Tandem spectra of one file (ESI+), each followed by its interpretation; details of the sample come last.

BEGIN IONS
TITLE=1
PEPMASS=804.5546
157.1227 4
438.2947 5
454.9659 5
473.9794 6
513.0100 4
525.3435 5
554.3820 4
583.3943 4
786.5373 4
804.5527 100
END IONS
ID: No annotation. It comes off at 503 s.

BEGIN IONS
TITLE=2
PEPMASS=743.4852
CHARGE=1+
83.0896 5
195.0037 100 C3H9NaO6P+
239.2388 4
467.3102 4
549.4858 16 C33H66NaO4+
550.4915 8
571.4687 10 C35H64NaO4+
740.4572 8
743.4858 26 precursor
END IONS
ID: Likely formula C38H73O10P ([M+Na]+, ion C38H73NaO10P+). Likely class: Glycerophospholipids. Estimated probability 0.95. It comes off at 536 s.

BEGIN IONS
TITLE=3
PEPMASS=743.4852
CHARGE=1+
195.0038 100 C3H9NaO6P+
549.4874 20
550.4984 5
571.4646 9
743.4882 18 precursor
END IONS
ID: Likely formula C38H73O10P ([M+Na]+, ion C38H73NaO10P+). Likely class: Glycerophospholipids. Estimated probability 0.95. It comes off at 539 s.

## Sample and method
Organism: Escherichia coli
Acquired on: impact HD
This injection: extract: methanol-water (4:1)
Dataset: Akkermansia muciniphila BGC cloned vector
Keywords: Gut microbiome, Akkermansia muciniphila
Accession: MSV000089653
